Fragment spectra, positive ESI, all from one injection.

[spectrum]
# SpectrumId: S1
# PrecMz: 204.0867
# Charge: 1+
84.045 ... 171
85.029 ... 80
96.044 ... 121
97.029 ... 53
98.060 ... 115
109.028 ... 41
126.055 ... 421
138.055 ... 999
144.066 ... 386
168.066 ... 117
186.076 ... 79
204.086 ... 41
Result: The ion is C8H14NO5+. Possibly formed in the source. Observed at 0.8 min.
Annotated peaks: 84.045 C4H6NO+ (loss of C4H8O4); 85.029 C4H5O2+ (loss of C4H9NO3); 96.044 C5H6NO+ (loss of C3H8O4); 97.029 C5H5O2+ (loss of C3H9NO3); 98.060 C5H8NO+ (loss of C3H6O4); 109.028 C6H5O2+ (loss of C2H9NO3); 126.055 C6H8NO2+ (loss of C2H6O3); 138.055 C7H8NO2+ (loss of CH6O3); 144.066 C6H10NO3+ (loss of C2H4O2); 168.066 C8H10NO3+ (loss of 2 H2O); 186.076 C8H12NO4+ (loss of H2O); 204.086 precursor

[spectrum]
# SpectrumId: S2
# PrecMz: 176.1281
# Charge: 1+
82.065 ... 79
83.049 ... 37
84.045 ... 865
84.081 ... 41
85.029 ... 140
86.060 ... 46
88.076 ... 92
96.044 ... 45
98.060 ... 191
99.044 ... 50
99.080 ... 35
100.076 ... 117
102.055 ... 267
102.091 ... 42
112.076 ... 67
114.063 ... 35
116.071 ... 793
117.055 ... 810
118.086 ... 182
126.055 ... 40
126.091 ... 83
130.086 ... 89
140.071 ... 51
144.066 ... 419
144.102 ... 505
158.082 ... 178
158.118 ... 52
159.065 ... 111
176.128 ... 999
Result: Likely formula C8H17NO3 ([M+H]+, ion C8H18NO3+). Observed at 0.8 min.
Annotated peaks: 82.065 C5H8N+ (loss of C3H10O3); 83.049 C5H7O+ (loss of C3H11NO2); 84.045 C4H6NO+ (loss of C4H12O2); 84.081 C5H10N+ (loss of C3H8O3); 85.029 C4H5O2+ (loss of C4H13NO); 86.060 C4H8NO+ (loss of C4H10O2); 88.076 C4H10NO+ (loss of C4H8O2); 96.044 C5H6NO+ (loss of C3H12O2); 98.060 C5H8NO+ (loss of C3H10O2); 99.044 C5H7O2+ (loss of C3H11NO); 99.080 C6H11O+ (loss of C2H7NO2); 100.076 C5H10NO+ (loss of C3H8O2); 102.055 C4H8NO2+ (loss of C4H10O); 102.091 C5H12NO+ (loss of C3H6O2); 112.076 C6H10NO+ (loss of C2H8O2); 116.071 C5H10NO2+ (loss of C3H8O); 117.055 C5H9O3+ (loss of C3H9N); 118.086 C5H12NO2+ (loss of C3H6O); 126.091 C7H12NO+ (loss of CH6O2); 130.086 C6H12NO2+ (loss of C2H6O); 144.102 C7H14NO2+ (loss of CH4O); 158.118 C8H16NO2+ (loss of H2O); 176.128 precursor

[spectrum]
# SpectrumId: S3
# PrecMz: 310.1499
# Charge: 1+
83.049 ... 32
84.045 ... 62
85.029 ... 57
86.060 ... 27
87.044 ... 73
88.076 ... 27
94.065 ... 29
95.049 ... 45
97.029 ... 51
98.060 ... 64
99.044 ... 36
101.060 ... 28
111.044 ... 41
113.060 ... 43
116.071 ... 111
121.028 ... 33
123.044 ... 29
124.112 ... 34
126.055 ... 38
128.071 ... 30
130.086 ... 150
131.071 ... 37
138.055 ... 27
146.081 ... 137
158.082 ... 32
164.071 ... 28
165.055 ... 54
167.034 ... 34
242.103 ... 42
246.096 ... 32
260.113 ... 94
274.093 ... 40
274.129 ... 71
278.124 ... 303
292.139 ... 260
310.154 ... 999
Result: Not annotated. Observed at 0.8 min.

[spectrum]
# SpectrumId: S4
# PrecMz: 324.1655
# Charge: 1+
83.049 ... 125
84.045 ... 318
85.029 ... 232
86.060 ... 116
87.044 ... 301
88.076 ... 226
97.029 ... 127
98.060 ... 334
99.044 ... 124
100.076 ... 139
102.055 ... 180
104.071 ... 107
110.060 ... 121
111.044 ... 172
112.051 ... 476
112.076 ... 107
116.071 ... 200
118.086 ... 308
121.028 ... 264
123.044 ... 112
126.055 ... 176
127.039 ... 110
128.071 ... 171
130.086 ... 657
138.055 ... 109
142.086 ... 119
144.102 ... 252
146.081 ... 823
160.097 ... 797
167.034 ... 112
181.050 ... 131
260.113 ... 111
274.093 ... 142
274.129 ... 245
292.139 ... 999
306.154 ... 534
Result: The ion is C13H26NO8+. Observed at 0.8 min.
Annotated peaks: 83.049 C5H7O+; 84.045 C4H6NO+; 85.029 C4H5O2+; 86.060 C4H8NO+; 87.044 C4H7O2+; 88.076 C4H10NO+; 97.029 C5H5O2+; 98.060 C5H8NO+; 99.044 C5H7O2+; 100.076 C5H10NO+; 102.055 C4H8NO2+; 104.071 C4H10NO2+; 110.060 C6H8NO+; 111.044 C6H7O2+; 112.076 C6H10NO+; 116.071 C5H10NO2+; 118.086 C5H12NO2+; 121.028 C7H5O2+; 123.044 C7H7O2+; 126.055 C6H8NO2+ (loss of C7H18O6); 127.039 C6H7O3+ (loss of C7H19NO5); 128.071 C6H10NO2+ (loss of C7H16O6); 130.086 C6H12NO2+ (loss of C7H14O6); 138.055 C7H8NO2+ (loss of C6H18O6); 142.086 C7H12NO2+ (loss of C6H14O6); 144.102 C7H14NO2+ (loss of C6H12O6); 146.081 C6H12NO3+ (loss of C7H14O5); 160.097 C7H14NO3+ (loss of C6H12O5); 167.034 C8H7O4+ (loss of C5H19NO4); 260.113 C11H18NO6+ (loss of C2H8O2); 274.129 C12H20NO6+ (loss of CH6O2); 292.139 C12H22NO7+ (loss of CH4O)

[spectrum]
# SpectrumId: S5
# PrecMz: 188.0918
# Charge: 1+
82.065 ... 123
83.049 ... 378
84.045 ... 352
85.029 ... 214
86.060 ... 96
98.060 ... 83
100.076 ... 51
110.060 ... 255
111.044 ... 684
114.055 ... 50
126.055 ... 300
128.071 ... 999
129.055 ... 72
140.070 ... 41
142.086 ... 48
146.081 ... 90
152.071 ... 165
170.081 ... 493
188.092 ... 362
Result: The ion is C8H14NO4+. Observed at 0.8 min.
Annotated peaks: 82.065 C5H8N+ (loss of C3H6O4); 83.049 C5H7O+ (loss of C3H7NO3); 84.045 C4H6NO+ (loss of C4H8O3); 85.029 C4H5O2+ (loss of C4H9NO2); 86.060 C4H8NO+ (loss of C4H6O3); 98.060 C5H8NO+ (loss of C3H6O3); 100.076 C5H10NO+ (loss of C3H4O3); 110.060 C6H8NO+ (loss of C2H6O3); 111.044 C6H7O2+ (loss of C2H7NO2); 114.055 C5H8NO2+ (loss of C3H6O2); 126.055 C6H8NO2+ (loss of C2H6O2); 128.071 C6H10NO2+ (loss of C2H4O2); 129.055 C6H9O3+ (loss of C2H5NO); 140.070 C7H10NO2+ (loss of CH4O2); 142.086 C7H12NO2+ (loss of CH2O2); 146.081 C6H12NO3+ (loss of C2H2O); 152.071 C8H10NO2+ (loss of 2 H2O); 170.081 C8H12NO3+ (loss of H2O); 188.092 precursor

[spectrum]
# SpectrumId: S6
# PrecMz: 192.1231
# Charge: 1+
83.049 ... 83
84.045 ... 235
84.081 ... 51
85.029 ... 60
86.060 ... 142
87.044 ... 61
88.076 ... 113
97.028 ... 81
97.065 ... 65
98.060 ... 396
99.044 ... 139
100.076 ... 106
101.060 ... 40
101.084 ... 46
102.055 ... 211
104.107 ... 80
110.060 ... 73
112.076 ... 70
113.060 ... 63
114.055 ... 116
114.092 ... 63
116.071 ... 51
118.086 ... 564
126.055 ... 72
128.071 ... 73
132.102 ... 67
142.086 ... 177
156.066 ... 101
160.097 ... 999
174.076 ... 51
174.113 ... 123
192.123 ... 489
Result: The ion is C8H18NO4+. Observed at 0.8 min.
Annotated peaks: 83.049 C5H7O+ (loss of C3H11NO3); 84.045 C4H6NO+ (loss of C4H12O3); 84.081 C5H10N+ (loss of C3H8O4); 85.029 C4H5O2+ (loss of C4H13NO2); 86.060 C4H8NO+ (loss of C4H10O3); 87.044 C4H7O2+ (loss of C4H11NO2); 88.076 C4H10NO+ (loss of C4H8O3); 97.028 C5H5O2+ (loss of C3H13NO2); 97.065 C6H9O+ (loss of C2H9NO3); 98.060 C5H8NO+ (loss of C3H10O3); 99.044 C5H7O2+ (loss of C3H11NO2); 100.076 C5H10NO+ (loss of C3H8O3); 101.060 C5H9O2+ (loss of C3H9NO2); 102.055 C4H8NO2+ (loss of C4H10O2); 104.107 C5H14NO+ (loss of C3H4O3); 110.060 C6H8NO+ (loss of C2H10O3); 112.076 C6H10NO+ (loss of C2H8O3); 113.060 C6H9O2+ (loss of C2H9NO2); 114.055 C5H8NO2+ (loss of C3H10O2); 114.092 C6H12NO+ (loss of C2H6O3); 116.071 C5H10NO2+ (loss of C3H8O2); 118.086 C5H12NO2+ (loss of C3H6O2); 126.055 C6H8NO2+ (loss of C2H10O2); 128.071 C6H10NO2+ (loss of C2H8O2); 132.102 C6H14NO2+ (loss of C2H4O2); 142.086 C7H12NO2+ (loss of CH6O2); 160.097 C7H14NO3+ (loss of CH4O); 174.113 C8H16NO3+ (loss of H2O); 192.123 precursor

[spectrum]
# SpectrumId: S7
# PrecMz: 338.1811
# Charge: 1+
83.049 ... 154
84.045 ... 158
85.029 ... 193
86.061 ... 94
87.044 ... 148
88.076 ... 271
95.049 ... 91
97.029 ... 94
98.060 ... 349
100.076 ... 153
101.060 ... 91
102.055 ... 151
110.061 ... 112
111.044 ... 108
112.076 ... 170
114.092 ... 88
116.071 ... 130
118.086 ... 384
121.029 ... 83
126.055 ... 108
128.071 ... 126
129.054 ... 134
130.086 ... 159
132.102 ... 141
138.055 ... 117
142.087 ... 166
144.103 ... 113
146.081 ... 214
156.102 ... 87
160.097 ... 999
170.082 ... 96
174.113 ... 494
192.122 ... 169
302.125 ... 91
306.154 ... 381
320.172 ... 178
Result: The ion is C14H28NO8+. Observed at 0.9 min.
Annotated peaks: 83.049 C5H7O+; 84.045 C4H6NO+; 85.029 C4H5O2+; 86.061 C4H8NO+; 87.044 C4H7O2+; 88.076 C4H10NO+; 95.049 C6H7O+; 97.029 C5H5O2+; 98.060 C5H8NO+; 100.076 C5H10NO+; 101.060 C5H9O2+; 102.055 C4H8NO2+; 110.061 C6H8NO+; 111.044 C6H7O2+; 112.076 C6H10NO+; 114.092 C6H12NO+; 116.071 C5H10NO2+; 118.086 C5H12NO2+; 121.029 C7H5O2+; 126.055 C6H8NO2+; 128.071 C6H10NO2+; 129.054 C6H9O3+; 130.086 C6H12NO2+; 132.102 C6H14NO2+; 138.055 C7H8NO2+; 142.087 C7H12NO2+ (loss of C7H16O6); 144.103 C7H14NO2+ (loss of C7H14O6); 146.081 C6H12NO3+ (loss of C8H16O5); 156.102 C8H14NO2+ (loss of C6H14O6); 160.097 C7H14NO3+ (loss of C7H14O5); 170.082 C8H12NO3+ (loss of C6H16O5); 174.113 C8H16NO3+ (loss of C6H12O5); 192.122 C8H18NO4+ (loss of C6H10O4); 320.172 C14H26NO7+ (loss of H2O)

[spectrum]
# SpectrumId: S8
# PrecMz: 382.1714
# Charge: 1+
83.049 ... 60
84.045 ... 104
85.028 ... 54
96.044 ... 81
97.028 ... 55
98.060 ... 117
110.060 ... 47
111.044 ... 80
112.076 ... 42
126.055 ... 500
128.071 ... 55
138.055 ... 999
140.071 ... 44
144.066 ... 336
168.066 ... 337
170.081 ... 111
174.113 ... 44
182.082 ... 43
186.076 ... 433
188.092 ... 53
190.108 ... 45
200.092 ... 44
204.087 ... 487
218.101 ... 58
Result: Likely formula C15H27NO10 ([M+H]+, ion C15H28NO10+). Observed at 0.9 min.
Annotated peaks: 83.049 C5H7O+; 84.045 C4H6NO+; 85.028 C4H5O2+; 96.044 C5H6NO+; 97.028 C5H5O2+; 98.060 C5H8NO+; 110.060 C6H8NO+; 111.044 C6H7O2+; 112.076 C6H10NO+; 126.055 C6H8NO2+; 128.071 C6H10NO2+; 138.055 C7H8NO2+; 140.071 C7H10NO2+; 144.066 C6H10NO3+; 168.066 C8H10NO3+; 170.081 C8H12NO3+; 174.113 C8H16NO3+; 182.082 C9H12NO3+; 186.076 C8H12NO4+ (loss of C7H16O6); 188.092 C8H14NO4+ (loss of C7H14O6); 190.108 C8H16NO4+ (loss of C7H12O6); 200.092 C9H14NO4+ (loss of C6H14O6); 204.087 C8H14NO5+ (loss of C7H14O5)

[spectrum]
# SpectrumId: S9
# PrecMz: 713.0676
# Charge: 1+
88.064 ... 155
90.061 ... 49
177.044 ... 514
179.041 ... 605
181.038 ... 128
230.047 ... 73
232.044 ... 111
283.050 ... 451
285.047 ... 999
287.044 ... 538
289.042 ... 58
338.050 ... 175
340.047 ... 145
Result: No confident match or formula. Observed at 0.9 min.

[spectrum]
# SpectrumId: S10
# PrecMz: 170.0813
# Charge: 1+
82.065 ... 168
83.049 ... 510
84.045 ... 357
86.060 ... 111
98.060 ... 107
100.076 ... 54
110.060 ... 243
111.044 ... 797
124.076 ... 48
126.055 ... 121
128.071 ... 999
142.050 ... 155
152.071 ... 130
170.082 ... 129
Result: The ion is C8H12NO3+. Observed at 0.9 min.
Annotated peaks: 82.065 C5H8N+ (loss of C3H4O3); 83.049 C5H7O+ (loss of C3H5NO2); 84.045 C4H6NO+ (loss of C4H6O2); 86.060 C4H8NO+ (loss of C4H4O2); 98.060 C5H8NO+ (loss of C3H4O2); 100.076 C5H10NO+ (loss of C3H2O2); 110.060 C6H8NO+ (loss of C2H4O2); 111.044 C6H7O2+ (loss of C2H5NO); 124.076 C7H10NO+ (loss of CH2O2); 126.055 C6H8NO2+ (loss of C2H4O); 128.071 C6H10NO2+ (loss of C2H2O); 142.050 C6H8NO3+ (loss of C2H4); 152.071 C8H10NO2+ (loss of H2O); 170.082 precursor

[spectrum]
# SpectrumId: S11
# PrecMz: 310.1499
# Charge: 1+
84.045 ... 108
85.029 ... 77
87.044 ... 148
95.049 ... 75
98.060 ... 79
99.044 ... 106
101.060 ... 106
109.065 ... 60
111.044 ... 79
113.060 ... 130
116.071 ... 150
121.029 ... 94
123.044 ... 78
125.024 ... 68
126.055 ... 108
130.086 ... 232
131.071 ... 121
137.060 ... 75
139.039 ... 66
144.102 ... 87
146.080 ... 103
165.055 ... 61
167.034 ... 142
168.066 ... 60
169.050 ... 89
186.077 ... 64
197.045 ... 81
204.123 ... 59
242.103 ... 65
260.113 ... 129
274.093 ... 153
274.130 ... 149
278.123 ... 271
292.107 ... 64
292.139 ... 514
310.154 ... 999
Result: No confident match or formula. Observed at 0.9 min.

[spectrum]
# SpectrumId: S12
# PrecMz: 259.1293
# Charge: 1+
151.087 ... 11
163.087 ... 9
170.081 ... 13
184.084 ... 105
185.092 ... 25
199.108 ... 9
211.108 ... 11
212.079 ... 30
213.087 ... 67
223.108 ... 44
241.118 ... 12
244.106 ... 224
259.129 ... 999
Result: Likely formula C11H18N2O5 ([M+H]+, ion C11H19N2O5+). Observed at 1.0 min.
Annotated peaks: 151.087 C8H11N2O+ (loss of C3H8O4); 163.087 C9H11N2O+ (loss of C2H8O4); 170.081 C8H12NO3+ (loss of C3H7NO2); 184.084 C8H12N2O3+•; 185.092 C8H13N2O3+ (loss of C3H6O2); 199.108 C9H15N2O3+ (loss of C2H4O2); 211.108 C10H15N2O3+ (loss of CH4O2); 212.079 C9H12N2O4+•; 213.087 C9H13N2O4+ (loss of C2H6O); 223.108 C11H15N2O3+ (loss of 2 H2O); 241.118 C11H17N2O4+ (loss of H2O); 244.106 C10H16N2O5+•; 259.129 precursor
Ranked candidates for C11H18N2O5 [M+H]+: aplysiapalythine C, CN=C1CC(O)(CO)CC(NCC(=O)O)=C1OC (0.29); COC1=C(NC=C(O)CO)CC(O)(CO)CC1=N (in silico) (0.06); other (0.65)

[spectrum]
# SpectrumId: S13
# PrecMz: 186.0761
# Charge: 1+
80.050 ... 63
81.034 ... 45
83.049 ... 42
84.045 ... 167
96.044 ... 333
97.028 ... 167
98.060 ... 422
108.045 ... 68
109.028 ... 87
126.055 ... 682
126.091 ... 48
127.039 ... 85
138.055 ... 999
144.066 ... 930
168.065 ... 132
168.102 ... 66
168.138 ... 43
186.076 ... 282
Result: The ion is C8H12NO4+. Possibly formed in the source. Observed at 1.0 min.
Annotated peaks: 80.050 C5H6N+ (loss of C3H6O4); 81.034 C5H5O+ (loss of C3H7NO3); 83.049 C5H7O+ (loss of C3H5NO3); 84.045 C4H6NO+ (loss of C4H6O3); 96.044 C5H6NO+ (loss of C3H6O3); 97.028 C5H5O2+ (loss of C3H7NO2); 98.060 C5H8NO+ (loss of C3H4O3); 108.045 C6H6NO+ (loss of C2H6O3); 109.028 C6H5O2+ (loss of C2H7NO2); 126.055 C6H8NO2+ (loss of C2H4O2); 127.039 C6H7O3+ (loss of C2H5NO); 138.055 C7H8NO2+ (loss of CH4O2); 144.066 C6H10NO3+ (loss of C2H2O); 168.065 C8H10NO3+ (loss of H2O); 186.076 precursor

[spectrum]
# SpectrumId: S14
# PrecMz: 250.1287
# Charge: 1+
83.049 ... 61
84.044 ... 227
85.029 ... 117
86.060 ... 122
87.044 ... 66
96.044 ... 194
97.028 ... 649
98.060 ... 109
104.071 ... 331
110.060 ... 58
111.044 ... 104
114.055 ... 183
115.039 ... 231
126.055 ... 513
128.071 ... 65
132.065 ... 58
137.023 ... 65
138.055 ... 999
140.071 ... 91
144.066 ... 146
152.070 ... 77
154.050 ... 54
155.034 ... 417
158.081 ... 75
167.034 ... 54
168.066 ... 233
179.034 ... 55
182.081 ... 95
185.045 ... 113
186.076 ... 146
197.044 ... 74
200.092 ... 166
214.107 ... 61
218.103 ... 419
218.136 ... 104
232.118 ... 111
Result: Likely formula C10H19NO6 ([M+H]+, ion C10H20NO6+). Observed at 1.1 min.
Annotated peaks: 83.049 C5H7O+ (loss of C5H13NO5); 84.044 C4H6NO+ (loss of C6H14O5); 85.029 C4H5O2+ (loss of C6H15NO4); 86.060 C4H8NO+ (loss of C6H12O5); 87.044 C4H7O2+ (loss of C6H13NO4); 96.044 C5H6NO+ (loss of C5H14O5); 97.028 C5H5O2+ (loss of C5H15NO4); 98.060 C5H8NO+ (loss of C5H12O5); 104.071 C4H10NO2+ (loss of C6H10O4); 110.060 C6H8NO+ (loss of C4H12O5); 111.044 C6H7O2+ (loss of C4H13NO4); 114.055 C5H8NO2+ (loss of C5H12O4); 115.039 C5H7O3+ (loss of C5H13NO3); 126.055 C6H8NO2+ (loss of C4H12O4); 128.071 C6H10NO2+ (loss of C4H10O4); 132.065 C5H10NO3+ (loss of C5H10O3); 137.023 C7H5O3+ (loss of C3H15NO3); 138.055 C7H8NO2+ (loss of C3H12O4); 140.071 C7H10NO2+ (loss of C3H10O4); 144.066 C6H10NO3+ (loss of C4H10O3); 152.070 C8H10NO2+ (loss of C2H10O4); 154.050 C7H8NO3+ (loss of C3H12O3); 155.034 C7H7O4+ (loss of C3H13NO2); 158.081 C7H12NO3+ (loss of C3H8O3); 168.066 C8H10NO3+ (loss of C2H10O3); 182.081 C9H12NO3+ (loss of CH8O3); 186.076 C8H12NO4+ (loss of C2H8O2); 200.092 C9H14NO4+ (loss of CH6O2); 214.107 C10H16NO4+ (loss of 2 H2O); 218.103 C9H16NO5+ (loss of CH4O); 232.118 C10H18NO5+ (loss of H2O)

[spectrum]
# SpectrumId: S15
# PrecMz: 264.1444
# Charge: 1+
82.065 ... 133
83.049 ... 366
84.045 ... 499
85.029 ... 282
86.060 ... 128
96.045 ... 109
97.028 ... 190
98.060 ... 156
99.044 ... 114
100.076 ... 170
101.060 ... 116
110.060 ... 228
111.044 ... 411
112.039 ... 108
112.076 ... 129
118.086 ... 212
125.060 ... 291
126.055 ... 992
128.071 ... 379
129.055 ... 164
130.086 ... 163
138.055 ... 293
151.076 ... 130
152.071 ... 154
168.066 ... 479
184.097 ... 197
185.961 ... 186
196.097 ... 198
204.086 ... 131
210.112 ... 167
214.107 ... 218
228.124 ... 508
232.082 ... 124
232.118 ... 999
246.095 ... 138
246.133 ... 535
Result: Likely formula C11H21NO6 ([M+H]+, ion C11H22NO6+). Observed at 1.1 min.
Annotated peaks: 82.065 C5H8N+ (loss of C6H14O6); 83.049 C5H7O+ (loss of C6H15NO5); 84.045 C4H6NO+ (loss of C7H16O5); 85.029 C4H5O2+ (loss of C7H17NO4); 86.060 C4H8NO+ (loss of C7H14O5); 96.045 C5H6NO+ (loss of C6H16O5); 97.028 C5H5O2+ (loss of C6H17NO4); 98.060 C5H8NO+ (loss of C6H14O5); 99.044 C5H7O2+ (loss of C6H15NO4); 100.076 C5H10NO+ (loss of C6H12O5); 101.060 C5H9O2+ (loss of C6H13NO4); 110.060 C6H8NO+ (loss of C5H14O5); 111.044 C6H7O2+ (loss of C5H15NO4); 112.039 C5H6NO2+ (loss of C6H16O4); 112.076 C6H10NO+ (loss of C5H12O5); 118.086 C5H12NO2+ (loss of C6H10O4); 125.060 C7H9O2+ (loss of C4H13NO4); 126.055 C6H8NO2+ (loss of C5H14O4); 128.071 C6H10NO2+ (loss of C5H12O4); 129.055 C6H9O3+ (loss of C5H13NO3); 130.086 C6H12NO2+ (loss of C5H10O4); 138.055 C7H8NO2+ (loss of C4H14O4); 151.076 C9H11O2+ (loss of C2H11NO4); 152.071 C8H10NO2+ (loss of C3H12O4); 168.066 C8H10NO3+ (loss of C3H12O3); 184.097 C9H14NO3+ (loss of C2H8O3); 196.097 C10H14NO3+ (loss of CH8O3); 204.086 C8H14NO5+ (loss of C3H8O); 210.112 C11H16NO3+ (loss of 3 H2O); 214.107 C10H16NO4+ (loss of CH6O2); 228.124 C11H18NO4+ (loss of 2 H2O); 232.118 C10H18NO5+ (loss of CH4O); 246.133 C11H20NO5+ (loss of H2O)

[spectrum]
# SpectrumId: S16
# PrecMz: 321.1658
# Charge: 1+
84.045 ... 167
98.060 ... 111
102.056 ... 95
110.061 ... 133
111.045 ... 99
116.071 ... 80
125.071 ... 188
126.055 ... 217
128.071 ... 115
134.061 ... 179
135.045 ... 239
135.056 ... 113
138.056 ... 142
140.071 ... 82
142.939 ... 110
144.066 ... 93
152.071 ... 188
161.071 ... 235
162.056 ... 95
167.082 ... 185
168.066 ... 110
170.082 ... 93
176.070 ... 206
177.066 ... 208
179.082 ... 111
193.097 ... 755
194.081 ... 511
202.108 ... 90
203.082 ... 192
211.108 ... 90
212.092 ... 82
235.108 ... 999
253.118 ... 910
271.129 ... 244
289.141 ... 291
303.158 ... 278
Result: Likely formula C13H24N2O7 ([M+H]+, ion C13H25N2O7+). Observed at 1.2 min.
Annotated peaks: 84.045 C4H6NO+; 98.060 C5H8NO+; 102.056 C4H8NO2+; 110.061 C6H8NO+; 111.045 C6H7O2+; 116.071 C5H10NO2+; 125.071 C6H9N2O+ (loss of C7H16O6); 126.055 C6H8NO2+ (loss of C7H17NO5); 128.071 C6H10NO2+ (loss of C7H15NO5); 134.061 C8H8NO+ (loss of C5H17NO6); 135.045 C8H7O2+ (loss of C5H18N2O5); 135.056 C7H7N2O+ (loss of C6H18O6); 138.056 C7H8NO2+ (loss of C6H17NO5); 140.071 C7H10NO2+ (loss of C6H15NO5); 144.066 C6H10NO3+ (loss of C7H15NO4); 152.071 C8H10NO2+ (loss of C5H15NO5); 161.071 C9H9N2O+ (loss of C4H16O6); 162.056 C9H8NO2+ (loss of C4H17NO5); 167.082 C8H11N2O2+ (loss of C5H14O5); 168.066 C8H10NO3+ (loss of C5H15NO4); 170.082 C8H12NO3+ (loss of C5H13NO4); 176.070 C10H10NO2+ (loss of C3H15NO5); 193.097 C10H13N2O2+ (loss of C3H12O5); 194.081 C10H12NO3+ (loss of C3H13NO4); 202.108 C9H16NO4+ (loss of C4H9NO3); 203.082 C11H11N2O2+ (loss of C2H14O5); 211.108 C10H15N2O3+ (loss of C3H10O4); 212.092 C10H14NO4+ (loss of C3H11NO3); 235.108 C12H15N2O3+ (loss of CH10O4); 253.118 C12H17N2O4+ (loss of CH8O3); 271.129 C12H19N2O5+ (loss of CH6O2); 289.141 C12H21N2O6+ (loss of CH4O)

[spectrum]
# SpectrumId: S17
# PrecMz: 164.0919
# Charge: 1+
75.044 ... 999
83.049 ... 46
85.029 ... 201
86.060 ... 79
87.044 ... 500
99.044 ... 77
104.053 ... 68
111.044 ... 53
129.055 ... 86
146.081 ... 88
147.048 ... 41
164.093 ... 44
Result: The ion is C6H14NO4+. Observed at 1.2 min.
Annotated peaks: 75.044 C3H7O2+ (loss of C3H7NO2); 83.049 C5H7O+ (loss of CH7NO3); 85.029 C4H5O2+ (loss of C2H9NO2); 86.060 C4H8NO+ (loss of C2H6O3); 87.044 C4H7O2+ (loss of C2H7NO2); 99.044 C5H7O2+ (loss of CH7NO2); 111.044 C6H7O2+ (loss of 2 H2O + NH3); 129.055 C6H9O3+ (loss of H2O + NH3); 146.081 C6H12NO3+ (loss of H2O); 164.093 precursor

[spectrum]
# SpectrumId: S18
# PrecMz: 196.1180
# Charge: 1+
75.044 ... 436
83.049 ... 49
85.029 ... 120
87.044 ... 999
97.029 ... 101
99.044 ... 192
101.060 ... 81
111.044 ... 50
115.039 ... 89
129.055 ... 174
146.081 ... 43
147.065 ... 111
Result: The ion is C7H18NO5+. Observed at 1.2 min.
Annotated peaks: 75.044 C3H7O2+ (loss of C4H11NO3); 83.049 C5H7O+ (loss of C2H11NO4); 85.029 C4H5O2+ (loss of C3H13NO3); 87.044 C4H7O2+ (loss of C3H11NO3); 97.029 C5H5O2+ (loss of C2H13NO3); 99.044 C5H7O2+ (loss of C2H11NO3); 101.060 C5H9O2+ (loss of C2H9NO3); 111.044 C6H7O2+ (loss of CH11NO3); 115.039 C5H7O3+ (loss of C2H11NO2); 129.055 C6H9O3+ (loss of CH9NO2); 147.065 C6H11O4+ (loss of CH7NO)

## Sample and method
Source given for the study: environmental samples
Study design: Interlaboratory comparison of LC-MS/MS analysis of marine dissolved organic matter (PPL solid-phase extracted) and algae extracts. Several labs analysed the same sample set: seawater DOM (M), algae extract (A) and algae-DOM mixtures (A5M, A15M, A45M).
Method: laboratory 1
Material: algae extract 5% in marine DOM
Extract: PPL solid-phase extraction
Project: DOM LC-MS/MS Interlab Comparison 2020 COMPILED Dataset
